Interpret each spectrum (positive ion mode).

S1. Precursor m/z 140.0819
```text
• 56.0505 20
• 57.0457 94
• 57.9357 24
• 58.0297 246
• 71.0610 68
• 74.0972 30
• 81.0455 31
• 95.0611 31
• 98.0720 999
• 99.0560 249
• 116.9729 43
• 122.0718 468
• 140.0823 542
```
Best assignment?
The ion is C6H10N3O+. Estimated probability 0.99. RT = 4.9 min.
Peak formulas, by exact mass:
  m/z 57.0457 C2H5N2+ (loss of C4H5NO)
  m/z 58.0297 C2H4NO+ (loss of C4H6N2)
  m/z 71.0610 C3H7N2+ (loss of C3H3NO)
  m/z 98.0720 C4H8N3+ (loss of C2H2O)
  m/z 99.0560 C4H7N2O+ (loss of C2H3N)
  m/z 122.0718 C6H8N3+ (loss of H2O)
  m/z 140.0823 C6H10N3O+ (precursor)

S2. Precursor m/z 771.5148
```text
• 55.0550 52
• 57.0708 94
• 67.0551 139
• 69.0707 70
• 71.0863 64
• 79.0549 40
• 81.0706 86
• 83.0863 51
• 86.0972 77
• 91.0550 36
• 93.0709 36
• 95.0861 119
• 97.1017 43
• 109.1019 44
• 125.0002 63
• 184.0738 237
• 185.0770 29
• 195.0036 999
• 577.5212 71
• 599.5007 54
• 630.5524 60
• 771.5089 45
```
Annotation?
Ion C40H77NaO10P+, likely [M+Na]+ of C40H77O10P; structure open. Likely class: Glycerophospholipids. Estimated probability 0.93. RT = 5.0 min.
Peak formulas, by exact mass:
  m/z 55.0550 C4H7+
  m/z 57.0708 C4H9+
  m/z 67.0551 C5H7+
  m/z 69.0707 C5H9+
  m/z 71.0863 C5H11+
  m/z 79.0549 C6H7+
  m/z 81.0706 C6H9+
  m/z 83.0863 C6H11+
  m/z 95.0861 C7H11+
  m/z 97.1017 C7H13+
  m/z 109.1019 C8H13+
  m/z 184.0738 C9H12O4+•
  m/z 195.0036 C3H9NaO6P+

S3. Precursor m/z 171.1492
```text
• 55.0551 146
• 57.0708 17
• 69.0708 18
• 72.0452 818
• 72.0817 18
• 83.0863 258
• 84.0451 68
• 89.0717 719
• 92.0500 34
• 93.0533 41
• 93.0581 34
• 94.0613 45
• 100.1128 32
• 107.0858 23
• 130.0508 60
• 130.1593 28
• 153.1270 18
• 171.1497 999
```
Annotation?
Ion C9H19N2O+, likely [M+H]+ of C9H18N2O; structure open. Estimated probability 0.88. RT = 5.0 min.
Possible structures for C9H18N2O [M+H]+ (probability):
  0.27 3-Cyclohexyl-1,1-dimethylurea, CN(C)C(=O)NC1CCCCC1
  0.73 none of these
Peak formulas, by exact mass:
  m/z 55.0551 C4H7+
  m/z 72.0452 C3H6NO+ (loss of C6H13N)
  m/z 83.0863 C6H11+ (loss of C3H8N2O)
  m/z 84.0451 C4H6NO+ (loss of C5H13N)
  m/z 89.0717 C3H9N2O+ (loss of C6H10)
  m/z 92.0500 C6H6N+ (loss of C3H13NO)
  m/z 171.1497 C9H19N2O+ (precursor)

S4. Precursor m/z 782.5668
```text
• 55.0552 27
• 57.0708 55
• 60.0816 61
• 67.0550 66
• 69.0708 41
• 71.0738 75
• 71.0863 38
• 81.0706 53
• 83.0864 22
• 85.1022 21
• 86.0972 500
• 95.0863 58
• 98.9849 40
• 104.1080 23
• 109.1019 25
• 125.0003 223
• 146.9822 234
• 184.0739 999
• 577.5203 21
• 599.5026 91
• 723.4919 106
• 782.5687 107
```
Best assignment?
The ion is C42H82NNaO8P+. Likely class: Glycerophospholipids. Estimated probability 0.95. RT = 5.0 min.
Peak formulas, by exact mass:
  m/z 57.0708 C4H9+
  m/z 60.0816 C3H10N+
  m/z 67.0550 C5H7+
  m/z 69.0708 C5H9+
  m/z 81.0706 C6H9+
  m/z 86.0972 C5H12N+
  m/z 95.0863 C7H11+
  m/z 146.9822 C2H5NaO4P+
  m/z 599.5026 C37H68NaO4+
  m/z 782.5687 C42H82NNaO8P+ (precursor)

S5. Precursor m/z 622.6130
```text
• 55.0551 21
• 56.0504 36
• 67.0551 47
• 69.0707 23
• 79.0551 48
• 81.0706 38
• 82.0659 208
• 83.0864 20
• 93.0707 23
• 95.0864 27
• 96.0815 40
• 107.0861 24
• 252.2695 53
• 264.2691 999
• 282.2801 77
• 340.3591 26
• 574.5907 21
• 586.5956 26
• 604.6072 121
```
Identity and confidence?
Head-group and chain ions give ceramide: Cer 18:1;O2/22:0, C40H79NO3, [M+H]+. RT = 5.1 min.
Peak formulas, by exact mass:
  m/z 67.0551 C5H7+
  m/z 79.0551 C6H7+
  m/z 82.0659 C5H8N+
  m/z 96.0815 C6H10N+
  m/z 252.2695 C17H34N+
  m/z 264.2691 C18H34N+
  m/z 282.2801 C18H36NO+
  m/z 604.6072 C40H78NO2+ (loss of H2O)

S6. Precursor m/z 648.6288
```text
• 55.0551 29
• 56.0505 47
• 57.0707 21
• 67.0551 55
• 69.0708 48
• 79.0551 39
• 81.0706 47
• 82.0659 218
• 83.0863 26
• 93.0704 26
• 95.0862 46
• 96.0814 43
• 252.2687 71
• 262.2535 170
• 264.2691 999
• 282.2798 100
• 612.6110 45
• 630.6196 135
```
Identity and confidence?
Fragments are those of a ceramide. Mass fits Cer 18:1;O2/24:1, C42H81NO3, as [M+H]+. RT = 5.1 min.
Peak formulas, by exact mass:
  m/z 56.0505 C3H6N+
  m/z 67.0551 C5H7+
  m/z 69.0708 C5H9+
  m/z 81.0706 C6H9+
  m/z 82.0659 C5H8N+
  m/z 95.0862 C7H11+
  m/z 96.0814 C6H10N+
  m/z 262.2535 C18H32N+
  m/z 264.2691 C18H34N+
  m/z 282.2798 C18H36NO+
  m/z 612.6110 C42H78NO+ (loss of 2 H2O)
  m/z 630.6196 C42H80NO2+ (loss of H2O)

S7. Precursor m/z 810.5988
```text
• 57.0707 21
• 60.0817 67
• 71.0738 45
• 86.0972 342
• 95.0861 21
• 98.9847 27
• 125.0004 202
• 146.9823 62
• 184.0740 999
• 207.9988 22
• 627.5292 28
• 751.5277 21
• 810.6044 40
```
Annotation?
Ion C46H85NO8P+, likely [M+H]+ of C46H84NO8P; structure open. Likely class: Glycerophospholipids. Estimated probability 0.94. RT = 5.1 min.
Peak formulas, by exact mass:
  m/z 60.0817 C3H10N+
  m/z 86.0972 C5H12N+
  m/z 125.0004 C2H6O4P+
  m/z 184.0740 C5H15NO4P+
  m/z 810.6044 C46H85NO8P+ (precursor)

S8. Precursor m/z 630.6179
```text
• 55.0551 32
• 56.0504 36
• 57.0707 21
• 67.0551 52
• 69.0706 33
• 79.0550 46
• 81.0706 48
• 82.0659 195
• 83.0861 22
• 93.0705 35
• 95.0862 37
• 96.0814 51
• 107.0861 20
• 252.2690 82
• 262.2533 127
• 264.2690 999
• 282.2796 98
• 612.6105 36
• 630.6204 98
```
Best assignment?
Level 3: Cer 18:1;O2/24:1 | C42H81NO3 | [M+H-H2O]+. RT = 5.1 min.
Peak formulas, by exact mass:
  m/z 67.0551 C5H7+
  m/z 79.0550 C6H7+
  m/z 81.0706 C6H9+
  m/z 82.0659 C5H8N+
  m/z 96.0814 C6H10N+
  m/z 252.2690 C17H34N+
  m/z 282.2796 C18H36NO+
  m/z 630.6204 C42H80NO2+ (precursor)

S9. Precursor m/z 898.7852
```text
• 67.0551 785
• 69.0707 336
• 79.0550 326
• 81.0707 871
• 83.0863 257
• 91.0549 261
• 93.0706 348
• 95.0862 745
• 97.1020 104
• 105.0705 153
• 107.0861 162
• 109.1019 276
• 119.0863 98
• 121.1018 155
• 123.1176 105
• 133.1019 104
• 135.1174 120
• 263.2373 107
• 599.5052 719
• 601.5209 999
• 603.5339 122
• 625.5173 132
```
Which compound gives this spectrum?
[M+NH4]+ of TG 54:5, C57H100O6 (rule-based lipid annotation). RT = 5.1 min.
Peak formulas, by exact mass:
  m/z 67.0551 C5H7+
  m/z 69.0707 C5H9+
  m/z 79.0550 C6H7+
  m/z 81.0707 C6H9+
  m/z 83.0863 C6H11+
  m/z 91.0549 C7H7+
  m/z 93.0706 C7H9+
  m/z 95.0862 C7H11+
  m/z 97.1020 C7H13+
  m/z 105.0705 C8H9+
  m/z 107.0861 C8H11+
  m/z 109.1019 C8H13+
  m/z 119.0863 C9H11+
  m/z 121.1018 C9H13+
  m/z 123.1176 C9H15+
  m/z 133.1019 C10H13+
  m/z 135.1174 C10H15+
  m/z 599.5052 C39H67O4+
  m/z 601.5209 C39H69O4+

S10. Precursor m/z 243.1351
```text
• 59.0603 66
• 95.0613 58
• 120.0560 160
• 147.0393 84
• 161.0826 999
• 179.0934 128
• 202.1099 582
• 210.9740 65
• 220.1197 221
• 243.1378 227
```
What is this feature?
The ion is C12H15N6+. Another ion of the same compound would help confirm this. Estimated probability 0.98. RT = 5.1 min.
Peak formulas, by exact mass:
  m/z 59.0603 C2H7N2+
  m/z 95.0613 C5H7N2+
  m/z 120.0560 C6H6N3+
  m/z 161.0826 C8H9N4+ (loss of C4H6N2)
  m/z 202.1099 C10H12N5+ (loss of C2H3N)
  m/z 243.1378 C12H15N6+ (precursor)

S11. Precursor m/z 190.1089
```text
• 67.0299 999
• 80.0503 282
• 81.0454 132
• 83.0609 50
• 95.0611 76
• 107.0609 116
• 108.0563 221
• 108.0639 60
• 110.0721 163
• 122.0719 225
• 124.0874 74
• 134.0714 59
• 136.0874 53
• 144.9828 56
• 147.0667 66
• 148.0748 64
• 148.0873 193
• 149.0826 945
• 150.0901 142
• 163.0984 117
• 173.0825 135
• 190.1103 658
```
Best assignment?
The ion is C9H12N5+. Estimated probability 0.99. RT = 5.2 min.
Peak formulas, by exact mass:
  m/z 67.0299 C3H3N2+
  m/z 80.0503 C5H6N+
  m/z 81.0454 C4H5N2+
  m/z 83.0609 C4H7N2+
  m/z 95.0611 C5H7N2+ (loss of C4H5N3)
  m/z 107.0609 C6H7N2+ (loss of C3H5N3)
  m/z 108.0563 C5H6N3+ (loss of C4H6N2)
  m/z 110.0721 C5H8N3+ (loss of C4H4N2)
  m/z 122.0719 C6H8N3+ (loss of C3H4N2)
  m/z 124.0874 C6H10N3+ (loss of C3H2N2)
  m/z 134.0714 C7H8N3+ (loss of C2H4N2)
  m/z 136.0874 C7H10N3+ (loss of C2H2N2)
  m/z 147.0667 C7H7N4+ (loss of C2H5N)
  m/z 148.0873 C8H10N3+ (loss of CH2N2)
  m/z 149.0826 C7H9N4+ (loss of C2H3N)
  m/z 150.0901 C7H10N4+•
  m/z 163.0984 C8H11N4+ (loss of HCN)
  m/z 173.0825 C9H9N4+ (loss of NH3)
  m/z 190.1103 C9H12N5+ (precursor)

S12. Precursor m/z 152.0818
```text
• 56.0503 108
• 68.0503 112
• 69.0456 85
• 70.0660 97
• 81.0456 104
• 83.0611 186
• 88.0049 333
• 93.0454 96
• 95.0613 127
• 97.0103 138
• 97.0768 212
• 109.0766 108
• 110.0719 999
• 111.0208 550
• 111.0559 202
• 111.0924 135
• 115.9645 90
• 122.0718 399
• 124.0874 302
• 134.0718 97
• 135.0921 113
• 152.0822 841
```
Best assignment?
The ion is C7H10N3O+. Estimated probability 0.99. RT = 5.3 min.
Peak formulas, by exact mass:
  m/z 56.0503 C3H6N+ (loss of C4H4N2O)
  m/z 68.0503 C4H6N+ (loss of C3H4N2O)
  m/z 69.0456 C3H5N2+ (loss of C4H5NO)
  m/z 70.0660 C4H8N+ (loss of C3H2N2O)
  m/z 81.0456 C4H5N2+ (loss of C3H5NO)
  m/z 83.0611 C4H7N2+ (loss of C3H3NO)
  m/z 93.0454 C5H5N2+ (loss of C2H5NO)
  m/z 95.0613 C5H7N2+ (loss of C2H3NO)
  m/z 97.0768 C5H9N2+ (loss of C2HNO)
  m/z 109.0766 C6H9N2+ (loss of HNCO)
  m/z 110.0719 C5H8N3+ (loss of C2H2O)
  m/z 111.0559 C5H7N2O+ (loss of C2H3N)
  m/z 122.0718 C6H8N3+ (loss of CH2O)
  m/z 124.0874 C6H10N3+ (loss of CO)
  m/z 134.0718 C7H8N3+ (loss of H2O)
  m/z 152.0822 C7H10N3O+ (precursor)

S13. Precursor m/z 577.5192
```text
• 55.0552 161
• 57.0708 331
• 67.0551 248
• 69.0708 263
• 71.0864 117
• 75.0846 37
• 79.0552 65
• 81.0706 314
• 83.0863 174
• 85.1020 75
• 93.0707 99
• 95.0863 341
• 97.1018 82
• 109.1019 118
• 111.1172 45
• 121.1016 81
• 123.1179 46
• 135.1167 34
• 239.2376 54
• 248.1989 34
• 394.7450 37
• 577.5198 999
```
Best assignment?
The ion is C37H69O4+. Likely class: Glycerolipids. Estimated probability 1.00. RT = 5.3 min.
Peak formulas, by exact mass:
  m/z 55.0552 C4H7+
  m/z 57.0708 C4H9+
  m/z 67.0551 C5H7+
  m/z 69.0708 C5H9+
  m/z 71.0864 C5H11+
  m/z 79.0552 C6H7+
  m/z 81.0706 C6H9+
  m/z 83.0863 C6H11+
  m/z 85.1020 C6H13+
  m/z 93.0707 C7H9+
  m/z 95.0863 C7H11+
  m/z 97.1018 C7H13+
  m/z 109.1019 C8H13+
  m/z 111.1172 C8H15+
  m/z 121.1016 C9H13+
  m/z 123.1179 C9H15+
  m/z 135.1167 C10H15+
  m/z 239.2376 C16H31O+
  m/z 577.5198 C37H69O4+ (precursor)

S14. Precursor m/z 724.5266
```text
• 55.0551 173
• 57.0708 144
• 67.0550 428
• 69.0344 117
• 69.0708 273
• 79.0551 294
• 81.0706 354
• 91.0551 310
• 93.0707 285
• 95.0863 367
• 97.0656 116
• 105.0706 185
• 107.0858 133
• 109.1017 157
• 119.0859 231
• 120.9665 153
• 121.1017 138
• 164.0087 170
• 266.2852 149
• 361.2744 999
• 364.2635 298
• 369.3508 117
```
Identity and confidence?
Lipid PE O-36:5 (C41H74NO7P, [M+H]+); chains and positions are not fixed. Estimated probability 0.95. RT = 5.4 min.
Peak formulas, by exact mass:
  m/z 55.0551 C4H7+
  m/z 57.0708 C4H9+
  m/z 67.0550 C5H7+
  m/z 69.0344 C4H5O+
  m/z 69.0708 C5H9+
  m/z 79.0551 C6H7+
  m/z 81.0706 C6H9+
  m/z 91.0551 C7H7+
  m/z 93.0707 C7H9+
  m/z 95.0863 C7H11+
  m/z 97.0656 C6H9O+
  m/z 105.0706 C8H9+
  m/z 107.0858 C8H11+
  m/z 109.1017 C8H13+
  m/z 119.0859 C9H11+
  m/z 121.1017 C9H13+
  m/z 266.2852 C18H36N+
  m/z 361.2744 C23H37O3+
  m/z 364.2635 C18H39NO4P+

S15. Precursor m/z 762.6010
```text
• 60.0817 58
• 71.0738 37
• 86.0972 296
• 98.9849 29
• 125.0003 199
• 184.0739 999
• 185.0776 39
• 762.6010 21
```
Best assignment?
Fragments are those of a phosphatidylcholine. Mass fits PC 34:0, C42H84NO8P, as [M+H]+. RT = 5.4 min.
Peak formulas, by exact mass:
  m/z 60.0817 C3H10N+
  m/z 86.0972 C5H12N+
  m/z 125.0003 C2H6O4P+
  m/z 184.0739 C5H15NO4P+
  m/z 762.6010 C42H85NO8P+ (precursor)

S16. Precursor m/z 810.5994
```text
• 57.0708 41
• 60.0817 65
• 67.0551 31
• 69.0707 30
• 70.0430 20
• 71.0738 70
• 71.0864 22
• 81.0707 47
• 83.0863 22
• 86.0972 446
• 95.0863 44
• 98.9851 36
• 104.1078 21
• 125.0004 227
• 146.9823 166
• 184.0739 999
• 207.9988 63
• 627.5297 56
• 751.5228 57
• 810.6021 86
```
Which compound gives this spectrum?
Ion C46H85NO8P+, likely [M+H]+ of C46H84NO8P; structure open. Likely class: Glycerophospholipids. Estimated probability 0.92. RT = 5.4 min.
Peak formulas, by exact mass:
  m/z 57.0708 C4H9+
  m/z 60.0817 C3H10N+
  m/z 81.0707 C6H9+
  m/z 86.0972 C5H12N+
  m/z 95.0863 C7H11+
  m/z 125.0004 C2H6O4P+
  m/z 184.0739 C5H15NO4P+
  m/z 810.6021 C46H85NO8P+ (precursor)

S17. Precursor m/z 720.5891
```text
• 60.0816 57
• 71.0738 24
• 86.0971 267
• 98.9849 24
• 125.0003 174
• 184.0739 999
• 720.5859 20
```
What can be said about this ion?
Level 3: PC O-32:0 | C40H82NO7P | [M+H]+. Sum composition; the individual chains are not resolved. RT = 5.5 min.
Peak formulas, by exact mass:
  m/z 60.0816 C3H10N+
  m/z 86.0971 C5H12N+
  m/z 125.0003 C2H6O4P+
  m/z 184.0739 C5H15NO4P+
  m/z 720.5859 C40H83NO7P+ (precursor)

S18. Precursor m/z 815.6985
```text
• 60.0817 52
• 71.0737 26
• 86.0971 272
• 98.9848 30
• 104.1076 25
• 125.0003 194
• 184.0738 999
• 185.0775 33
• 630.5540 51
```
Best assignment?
Level 3: SM 42:1;O2 | C47H95N2O6P | [M+H]+. RT = 5.6 min.
Peak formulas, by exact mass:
  m/z 60.0817 C3H10N+
  m/z 86.0971 C5H12N+
  m/z 125.0003 C2H6O4P+
  m/z 184.0738 C5H15NO4P+

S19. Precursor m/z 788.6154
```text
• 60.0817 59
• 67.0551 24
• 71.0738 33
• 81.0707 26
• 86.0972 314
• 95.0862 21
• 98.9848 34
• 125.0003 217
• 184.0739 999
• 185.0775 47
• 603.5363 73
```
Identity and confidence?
[M+H]+ of PC 36:1, C44H86NO8P (rule-based lipid annotation). RT = 5.6 min.
Peak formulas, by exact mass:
  m/z 60.0817 C3H10N+
  m/z 86.0972 C5H12N+
  m/z 125.0003 C2H6O4P+
  m/z 184.0739 C5H15NO4P+
  m/z 603.5363 C39H71O4+

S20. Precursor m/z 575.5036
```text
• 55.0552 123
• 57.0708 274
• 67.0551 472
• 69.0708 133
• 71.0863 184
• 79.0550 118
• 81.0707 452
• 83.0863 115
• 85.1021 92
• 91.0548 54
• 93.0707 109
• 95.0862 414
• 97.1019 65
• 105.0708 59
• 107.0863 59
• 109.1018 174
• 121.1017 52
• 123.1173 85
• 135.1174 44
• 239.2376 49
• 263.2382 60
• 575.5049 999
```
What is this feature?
Ion C37H67O4+, likely [M+H-H2O]+ of C37H68O5; structure open. Estimated probability 0.94. RT = 5.6 min.
Peak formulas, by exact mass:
  m/z 55.0552 C4H7+
  m/z 57.0708 C4H9+
  m/z 67.0551 C5H7+
  m/z 69.0708 C5H9+
  m/z 71.0863 C5H11+
  m/z 79.0550 C6H7+
  m/z 81.0707 C6H9+
  m/z 83.0863 C6H11+
  m/z 85.1021 C6H13+
  m/z 91.0548 C7H7+
  m/z 93.0707 C7H9+
  m/z 95.0862 C7H11+
  m/z 97.1019 C7H13+
  m/z 105.0708 C8H9+
  m/z 107.0863 C8H11+
  m/z 109.1018 C8H13+
  m/z 121.1017 C9H13+
  m/z 123.1173 C9H15+
  m/z 135.1174 C10H15+
  m/z 239.2376 C16H31O+
  m/z 263.2382 C18H31O+
  m/z 575.5049 C37H67O4+ (precursor)

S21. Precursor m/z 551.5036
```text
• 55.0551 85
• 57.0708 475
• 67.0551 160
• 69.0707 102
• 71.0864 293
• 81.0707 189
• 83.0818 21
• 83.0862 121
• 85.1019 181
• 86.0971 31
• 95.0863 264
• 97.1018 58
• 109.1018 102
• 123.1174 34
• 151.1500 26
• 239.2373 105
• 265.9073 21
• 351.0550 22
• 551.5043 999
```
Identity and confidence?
The ion is C35H67O4+. Likely class: Glycerolipids. Estimated probability 1.00. RT = 5.7 min.
Peak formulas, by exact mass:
  m/z 55.0551 C4H7+
  m/z 57.0708 C4H9+
  m/z 67.0551 C5H7+
  m/z 69.0707 C5H9+
  m/z 71.0864 C5H11+
  m/z 81.0707 C6H9+
  m/z 83.0862 C6H11+
  m/z 85.1019 C6H13+
  m/z 95.0863 C7H11+
  m/z 97.1018 C7H13+
  m/z 109.1018 C8H13+
  m/z 123.1174 C9H15+
  m/z 151.1500 C11H19+
  m/z 551.5043 C35H67O4+ (precursor)

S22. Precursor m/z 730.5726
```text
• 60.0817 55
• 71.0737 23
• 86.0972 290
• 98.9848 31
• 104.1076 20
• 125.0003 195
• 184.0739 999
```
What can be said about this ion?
The ion is C41H81NO7P+. Likely class: Glycerophospholipids. Estimated probability 1.00. RT = 5.7 min.
Peak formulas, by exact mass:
  m/z 60.0817 C3H10N+
  m/z 86.0972 C5H12N+
  m/z 125.0003 C2H6O4P+
  m/z 184.0739 C5H15NO4P+

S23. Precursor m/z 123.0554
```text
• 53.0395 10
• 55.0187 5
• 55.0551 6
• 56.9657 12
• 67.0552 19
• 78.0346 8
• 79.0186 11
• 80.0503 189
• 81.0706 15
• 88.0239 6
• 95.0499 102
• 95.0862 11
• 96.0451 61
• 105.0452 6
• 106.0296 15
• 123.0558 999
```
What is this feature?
C6H6N2O, [M+H]+: Nicotinamide or an isomer (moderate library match). C(=N)(O)c1cccnc1 The spectrum does not separate it from Isonicotinamide (NC(=O)c1ccncc1). (Organoheterocyclic compounds / Pyridines and derivatives). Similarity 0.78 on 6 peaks. RT = 5.8 min.
Peak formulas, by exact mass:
  m/z 53.0395 C4H5+ (loss of C2H2N2O)
  m/z 78.0346 C5H4N+ (loss of CH3NO)
  m/z 80.0503 C5H6N+ (loss of HNCO)
  m/z 96.0451 C5H6NO+ (loss of HCN)
  m/z 105.0452 C6H5N2+ (loss of H2O)
  m/z 106.0296 C6H4NO+ (loss of NH3)
  m/z 123.0558 C6H7N2O+ (precursor)

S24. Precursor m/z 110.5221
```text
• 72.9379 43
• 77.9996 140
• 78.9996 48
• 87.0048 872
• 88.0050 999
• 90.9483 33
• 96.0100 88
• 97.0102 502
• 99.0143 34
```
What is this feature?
Unknown. RT = 5.9 min

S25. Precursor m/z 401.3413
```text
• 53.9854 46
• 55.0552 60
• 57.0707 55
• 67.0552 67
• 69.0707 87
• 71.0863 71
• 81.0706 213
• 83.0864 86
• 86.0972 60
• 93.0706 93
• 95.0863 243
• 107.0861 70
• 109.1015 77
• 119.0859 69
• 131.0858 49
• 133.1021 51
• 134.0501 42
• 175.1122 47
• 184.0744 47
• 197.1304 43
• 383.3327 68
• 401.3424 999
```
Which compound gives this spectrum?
Precursor ion composition C27H45O2+; no structure assigned. RT = 5.9 min.
Peak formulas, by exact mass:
  m/z 55.0552 C4H7+
  m/z 57.0707 C4H9+
  m/z 67.0552 C5H7+
  m/z 69.0707 C5H9+
  m/z 71.0863 C5H11+
  m/z 81.0706 C6H9+
  m/z 83.0864 C6H11+
  m/z 93.0706 C7H9+
  m/z 95.0863 C7H11+
  m/z 107.0861 C8H11+
  m/z 109.1015 C8H13+
  m/z 119.0859 C9H11+
  m/z 131.0858 C10H11+
  m/z 133.1021 C10H13+
  m/z 175.1122 C12H15O+
  m/z 383.3327 C27H43O+ (loss of H2O)
  m/z 401.3424 C27H45O2+ (precursor)

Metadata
Acquired on: Q Exactive Plus
This injection: run type: pooled QC; method: C8 reverse phase, positive polarity, ddMS2, Q Exactive Plus
Title: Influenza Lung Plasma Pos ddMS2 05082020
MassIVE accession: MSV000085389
